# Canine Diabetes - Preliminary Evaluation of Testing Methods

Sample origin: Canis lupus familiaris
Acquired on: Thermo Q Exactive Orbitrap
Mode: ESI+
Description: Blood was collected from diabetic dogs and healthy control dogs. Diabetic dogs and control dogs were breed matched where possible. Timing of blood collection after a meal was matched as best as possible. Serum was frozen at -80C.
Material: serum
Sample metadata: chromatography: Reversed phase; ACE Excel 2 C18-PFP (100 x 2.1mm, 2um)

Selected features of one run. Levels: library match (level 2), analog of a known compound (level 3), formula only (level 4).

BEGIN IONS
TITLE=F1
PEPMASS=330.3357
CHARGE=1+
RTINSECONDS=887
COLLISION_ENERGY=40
57.070 14 C4H9+
58.065 2 C3H8N+
62.060 1 C2H8NO+
70.065 22 C4H8N+
71.086 5 C5H11+
85.101 2 C6H13+
88.076 23 C4H10NO+
102.091 6 C5H12NO+
106.086 11 C4H12NO2+
256.004 1
286.308 1
312.326 9 C20H42NO+
313.327 1
330.336 100 C20H44NO2+ precursor
END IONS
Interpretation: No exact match. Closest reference: Lauryldiethanolamine, CCCCCCCCCCCCN(CCO)CCO ([M+H]+ 274.2741), shifted by +56.0626 (+C4H8). 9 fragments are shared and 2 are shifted. So [M+H]+ of C20H43NO2. Probably C4H8 more (longer chain); the site is not known.

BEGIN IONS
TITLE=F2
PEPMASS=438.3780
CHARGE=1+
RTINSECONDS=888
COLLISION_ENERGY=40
57.070 79 C4H9+
71.086 48 C5H11+
85.101 24 C6H13+
89.060 100
133.085 38
149.023 5
177.112 5
183.211 3
230.216 4
239.148 53 C10H23O6+
372.741 3
421.352 24 C23H49O6+
END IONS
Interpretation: C23H52NO6+; most likely C23H48O6 as [M+NH4]+. No structure assigned.
Possible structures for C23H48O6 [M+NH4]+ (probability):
  2-[2-[2-[2-(2-tridecoxyethoxy)ethoxy]ethoxy]ethoxy]ethanol, CCCCCCCCCCCCCOCCOCCOCCOCCOCCO, p=0.30
  other, p=0.70

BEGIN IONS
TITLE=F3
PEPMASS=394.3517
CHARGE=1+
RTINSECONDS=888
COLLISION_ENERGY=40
57.070 85 C4H9+
71.086 59 C5H11+
85.101 24 C6H13+
89.060 100
92.083 9
107.070 5 C4H11O3+
133.086 40
151.096 4
177.112 8
195.122 87 C8H19O5+
377.325 19 C21H45O5+
END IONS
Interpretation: C21H48NO5+; most likely C21H44O5 as [M+NH4]+. No structure assigned.
Possible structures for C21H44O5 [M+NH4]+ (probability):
  2-[2-[2-(2-tridecoxyethoxy)ethoxy]ethoxy]ethanol, CCCCCCCCCCCCCOCCOCCOCCOCCO, p=0.30
  2-[2-[2-[2-(11-methyldodecoxy)ethoxy]ethoxy]ethoxy]ethanol, CC(C)CCCCCCCCCCOCCOCCOCCOCCO, p=0.05
  other, p=0.65

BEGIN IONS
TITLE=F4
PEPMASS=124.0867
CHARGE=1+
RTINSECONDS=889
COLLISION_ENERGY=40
54.034 1
56.050 2 C3H6N+
56.965 1
60.958 1
83.061 17 C4H7N2+
84.044 3
84.056 2 C3H6N3+
96.044 1
107.060 4 C6H7N2+
124.087 100 C6H10N3+ precursor
END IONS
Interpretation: The ion is C6H10N3+.

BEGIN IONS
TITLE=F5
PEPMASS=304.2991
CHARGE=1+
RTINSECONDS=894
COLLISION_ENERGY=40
58.065 40 C3H8N+
91.054 100 C7H7+
92.057 4
212.238 17 C14H30N+
304.299 49 C21H38N+ precursor
END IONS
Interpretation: The ion is C21H38N+. Likely class: Benzene and substituted derivatives.

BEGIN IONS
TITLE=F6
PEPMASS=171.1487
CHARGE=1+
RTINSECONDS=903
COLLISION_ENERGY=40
55.055 28 C4H7+
67.054 43 C5H7+
72.044 100 C3H6NO+
83.085 27 C6H11+
89.071 66 C3H9N2O+
109.101 18 C8H13+
125.961 14
148.977 12
171.149 61 C9H19N2O+ precursor
END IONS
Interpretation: C9H19N2O+; most likely C9H18N2O as [M+H]+. No structure assigned.
Possible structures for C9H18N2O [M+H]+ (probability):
  3-Cyclohexyl-1,1-dimethylurea, CN(C)C(=O)NC1CCCCC1, p=0.27
  other, p=0.73

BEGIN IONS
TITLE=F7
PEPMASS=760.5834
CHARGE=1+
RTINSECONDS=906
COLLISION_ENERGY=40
60.081 10 C3H10N+
71.073 5
86.096 56 C5H12N+
98.984 6 H4O4P+
104.107 3
125.000 37 C2H6O4P+
184.073 100 C5H15NO4P+
185.076 3
760.585 4 C42H83NO8P+ precursor
END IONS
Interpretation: phosphatidylcholine; PC 34:1; C42H82NO8P; [M+H]+.

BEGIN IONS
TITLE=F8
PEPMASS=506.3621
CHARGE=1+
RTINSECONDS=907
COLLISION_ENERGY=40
65.084 7
71.073 12
86.097 100 C5H12N+
92.077 10
125.000 32 C2H6O4P+
163.016 11 C5H8O4P+
184.074 10 C5H15NO4P+
222.744 8
394.996 8
506.361 83 C26H53NO6P+ precursor
END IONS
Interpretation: The ion is C26H53NO6P+. Likely class: Glycerophospholipids.

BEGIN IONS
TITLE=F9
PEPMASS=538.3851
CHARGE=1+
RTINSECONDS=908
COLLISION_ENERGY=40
70.904 17
86.097 69 C5H12N+
104.107 100 C5H14NO+
109.892 16
125.000 22 C2H6O4P+
151.097 16 C6H15O4+
184.073 84 C5H15NO4P+
247.245 15
317.172 17 C12H30O7P+
394.142 17
END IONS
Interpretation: Lipid: LPC 19:0 (C27H56NO7P, [M+H]+).

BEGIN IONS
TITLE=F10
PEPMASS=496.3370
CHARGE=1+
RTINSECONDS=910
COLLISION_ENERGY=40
50.930 17
75.904 19
86.097 86 C5H12N+
92.076 68
104.107 100 C5H14NO+
120.834 18
184.074 98 C5H15NO4P+
252.935 17
493.144 20
END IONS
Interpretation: Lipid: LPC 16:0 (C24H50NO7P, [M+H]+).

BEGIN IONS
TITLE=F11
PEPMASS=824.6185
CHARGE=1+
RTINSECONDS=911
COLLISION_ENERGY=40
60.081 15 C3H10N+
64.045 3
71.073 6
75.879 3
86.096 80 C5H12N+
98.984 4
104.107 6 C5H14NO+
112.025 3
119.869 3
125.000 56 C2H6O4P+
184.073 100 C5H15NO4P+
185.076 4
282.836 4
331.821 3
355.301 4
405.073 4
467.005 4
END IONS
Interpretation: The ion is C47H87NO8P+.

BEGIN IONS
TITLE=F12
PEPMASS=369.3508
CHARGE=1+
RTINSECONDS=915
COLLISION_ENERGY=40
67.054 21 C5H7+
69.070 19 C5H9+
71.086 13 C5H11+
81.070 88 C6H9+
91.054 20 C7H7+
93.070 17 C7H9+
95.086 100 C7H11+
105.070 58 C8H9+
107.086 24 C8H11+
109.101 24 C8H13+
119.085 53 C9H11+
123.116 20 C9H15+
124.087 67
133.101 21 C10H13+
135.117 24 C10H15+
147.116 53 C11H15+
161.133 21 C12H17+
369.351 61 C27H45+ precursor
END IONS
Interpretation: The ion is C27H45+.
Possible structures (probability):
  Cholestan-3-One, CC(C)CCCC(C)C1CCC2C3CCC4CC(=O)CCC4(C)C3CCC12C as [M+H-H2O]+, p=0.18
  5-beta-cholestan-3-beta,6-beta-diol, CC(C)CCCC(C)C1CCC2C3CC(O)C4CC(O)CCC4(C)C3CCC12C as [M+H-2H2O]+, p=0.07
  5beta-cholestane-3alpha,7alpha-diol, CC(C)CCCC(C)C1CCC2C3C(O)CC4CC(O)CCC4(C)C3CCC12C as [M+H-2H2O]+, p=0.06
  5alpha-Hydroxycholesterol, CC(C)CCCC(C)C1CCC2C3CCC4(O)CC(O)CCC4(C)C3CCC12C as [M+H-2H2O]+, p=0.06
  CC(C)CCCC(C)C1CCC2C3CCC4CC(O)CC(O)C4(C)C3CCC12C as [M+H-2H2O]+, p=0.05
  other, p=0.58

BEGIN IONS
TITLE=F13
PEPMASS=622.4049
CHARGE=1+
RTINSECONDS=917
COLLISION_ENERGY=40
60.081 9 C3H10N+
86.096 49 C5H12N+
125.000 31 C2H6O4P+
184.073 100 C5H15NO4P+
622.408 8 C31H61NO9P+ precursor
END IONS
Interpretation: C31H61NO9P+; most likely C31H61NO9P as [M]+. No structure assigned.

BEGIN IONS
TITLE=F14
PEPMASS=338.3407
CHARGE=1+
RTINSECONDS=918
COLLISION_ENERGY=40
55.054 45 C4H7+
57.070 100 C4H9+
69.070 37 C5H9+
83.085 47 C6H11+
97.101 34 C7H13+
126.167 18
135.117 22 C10H15+
321.316 22 C22H41O+
338.342 28 C22H44NO+ precursor
END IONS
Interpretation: The ion is C22H44NO+.

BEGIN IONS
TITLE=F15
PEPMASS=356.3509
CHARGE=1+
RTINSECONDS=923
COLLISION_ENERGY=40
55.055 34 C4H7+
57.070 64 C4H9+
60.093 18
67.054 18 C5H7+
69.070 82 C5H9+
81.070 23 C6H9+
83.086 34 C6H11+
95.085 27 C7H11+
121.101 14 C9H13+
184.075 24
338.342 100 C22H44NO+
END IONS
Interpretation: C22H46NO2+; most likely C22H45NO2 as [M+H]+. No structure assigned.

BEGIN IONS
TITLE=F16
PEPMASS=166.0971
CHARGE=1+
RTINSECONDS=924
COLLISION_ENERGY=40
83.060 10 C4H7N2+
84.959 6
107.061 7 C6H7N2+
124.087 100 C6H10N3+
125.071 4 C6H9N2O+
125.082 5
142.967 5
148.087 4
166.097 12 C8H12N3O+ precursor
END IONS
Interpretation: C8H12N3O+; most likely C8H11N3O as [M+H]+. No structure assigned.

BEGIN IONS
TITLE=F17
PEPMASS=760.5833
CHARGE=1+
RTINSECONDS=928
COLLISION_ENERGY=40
60.081 11 C3H10N+
71.073 6
86.097 56 C5H12N+
98.984 5 H4O4P+
104.107 3
125.000 36 C2H6O4P+
184.073 100 C5H15NO4P+
760.587 4 C42H83NO8P+ precursor
END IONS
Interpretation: [M+H]+ of PC 34:1, C42H82NO8P (rule-based lipid annotation).

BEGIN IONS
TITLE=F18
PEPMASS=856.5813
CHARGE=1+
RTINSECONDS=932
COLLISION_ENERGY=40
60.081 7 C3H10N+
78.945 7
86.096 63 C5H12N+
98.985 7
125.000 42 C2H6O4P+
184.073 100 C5H15NO4P+
254.916 7
350.030 6
384.467 6
461.442 8
END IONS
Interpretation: Lipid PC 42:9 (C50H82NO8P, [M+H]+); chains and positions are not fixed.

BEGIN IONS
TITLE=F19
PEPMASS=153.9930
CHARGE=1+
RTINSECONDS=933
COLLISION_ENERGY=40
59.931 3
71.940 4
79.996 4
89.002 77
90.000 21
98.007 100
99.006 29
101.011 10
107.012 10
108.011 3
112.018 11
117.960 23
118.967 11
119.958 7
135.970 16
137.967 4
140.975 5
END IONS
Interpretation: Not annotated.

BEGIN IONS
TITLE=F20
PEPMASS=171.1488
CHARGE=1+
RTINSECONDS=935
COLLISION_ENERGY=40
55.055 44 C4H7+
69.070 13 C5H9+
71.944 10
72.044 100 C3H6NO+
83.085 20 C6H11+
89.071 53 C3H9N2O+
171.150 55 C9H19N2O+ precursor
END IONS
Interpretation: C9H19N2O+; most likely C9H18N2O as [M+H]+. No structure assigned.
Possible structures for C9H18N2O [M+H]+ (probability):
  3-Cyclohexyl-1,1-dimethylurea, CN(C)C(=O)NC1CCCCC1, p=0.27
  other, p=0.73

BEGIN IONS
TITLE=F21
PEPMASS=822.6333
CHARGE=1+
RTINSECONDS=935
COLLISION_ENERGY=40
60.081 7 C3H10N+
71.073 12
86.097 57 C5H12N+
98.985 5 H4O4P+
125.000 40 C2H6O4P+
184.073 100 C5H15NO4P+
185.077 3
516.235 3
629.340 3
END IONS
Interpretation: Lipid: PC O-40:5 (C48H88NO7P, [M+H]+). Sum composition; the individual chains are not resolved.

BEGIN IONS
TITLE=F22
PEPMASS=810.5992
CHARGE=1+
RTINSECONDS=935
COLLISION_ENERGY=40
60.081 12 C3H10N+
71.073 6
86.097 60 C5H12N+
98.984 5 H4O4P+
104.107 4
125.000 40 C2H6O4P+
184.073 100 C5H15NO4P+
810.602 4 C46H85NO8P+ precursor
END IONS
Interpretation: phosphatidylcholine; PC 38:4; C46H84NO8P; [M+H]+.

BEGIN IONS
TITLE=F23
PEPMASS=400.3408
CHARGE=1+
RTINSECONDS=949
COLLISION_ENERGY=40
57.034 5 C3H5O+
60.081 9 C3H10N+
85.028 100 C4H5O2+
341.266 3
400.340 33 C23H46NO4+ precursor
END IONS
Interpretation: The ion is C23H46NO4+.

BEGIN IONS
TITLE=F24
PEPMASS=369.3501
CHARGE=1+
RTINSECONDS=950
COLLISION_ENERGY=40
57.070 18 C4H9+
67.054 23 C5H7+
69.070 25 C5H9+
81.070 100 C6H9+
83.086 28 C6H11+
91.054 27 C7H7+
93.070 25 C7H9+
95.086 97 C7H11+
105.070 54 C8H9+
107.085 51 C8H11+
109.101 62 C8H13+
119.086 17 C9H11+
121.101 18 C9H13+
124.087 22
135.117 23 C10H15+
147.117 70 C11H15+
161.132 18 C12H17+
369.351 85 C27H45+ precursor
END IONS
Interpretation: The ion is C27H45+. Likely class: Steroids and steroid derivatives.

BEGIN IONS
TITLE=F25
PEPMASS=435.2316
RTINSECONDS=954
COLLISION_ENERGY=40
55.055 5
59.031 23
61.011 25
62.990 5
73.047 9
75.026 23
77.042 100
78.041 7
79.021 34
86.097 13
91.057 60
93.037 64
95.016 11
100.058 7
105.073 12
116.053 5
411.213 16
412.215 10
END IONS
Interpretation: Unknown.

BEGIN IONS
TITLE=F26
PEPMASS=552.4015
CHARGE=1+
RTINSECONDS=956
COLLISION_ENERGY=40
60.081 16 C3H10N+
86.097 100 C5H12N+
104.107 97 C5H14NO+
125.000 56 C2H6O4P+
184.074 93 C5H15NO4P+
222.033 15
277.268 15
304.987 17
344.900 15
371.912 16
434.680 22
520.939 14
529.929 15
552.402 31 C28H59NO7P+ precursor
END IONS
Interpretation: lysophosphatidylcholine; LPC 20:0; C28H58NO7P; [M+H]+.

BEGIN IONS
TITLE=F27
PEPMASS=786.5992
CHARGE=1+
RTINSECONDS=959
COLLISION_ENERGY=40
60.081 12 C3H10N+
71.073 6
86.097 59 C5H12N+
98.984 5 H4O4P+
104.107 4 C5H14NO+
125.000 40 C2H6O4P+
184.073 100 C5H15NO4P+
786.600 4 C44H85NO8P+ precursor
END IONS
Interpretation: Level 3: PC 36:2 | C44H84NO8P | [M+H]+. Only the total of carbons and double bonds is known.

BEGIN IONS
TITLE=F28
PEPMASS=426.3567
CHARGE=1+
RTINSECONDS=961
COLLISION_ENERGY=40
57.034 4
60.081 10 C3H10N+
69.070 4 C5H9+
85.028 100 C4H5O2+
426.357 29 C25H48NO4+ precursor
END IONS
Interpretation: The ion is C25H48NO4+.

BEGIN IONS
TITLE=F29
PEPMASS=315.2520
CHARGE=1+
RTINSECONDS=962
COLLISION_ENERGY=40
55.055 37 C4H7+
57.070 7 C4H9+ (piece *CCCC)
67.055 20 C5H7+
69.070 100 C5H9+
79.054 29 C6H7+
81.070 56 C6H9+
83.049 11 C5H7O+
92.076 10
93.070 58 C7H9+
95.086 33 C7H11+
97.065 20 C6H9O+
97.101 37 C7H13+
107.085 17 C8H11+
121.101 98 C9H13+
139.112 69 C9H15O+
149.096 10 C10H13O+
203.128 100 C10H19O4+
259.190 27 C14H27O4+ (piece *OC(=O)CCCCCCCCC(=O)OCCCC)
END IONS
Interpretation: [M+H]+, C18H34O4, CCCCOC(=O)CCCCCCCCC(=O)OCCCC, Dibutyl sebacate [level 2]
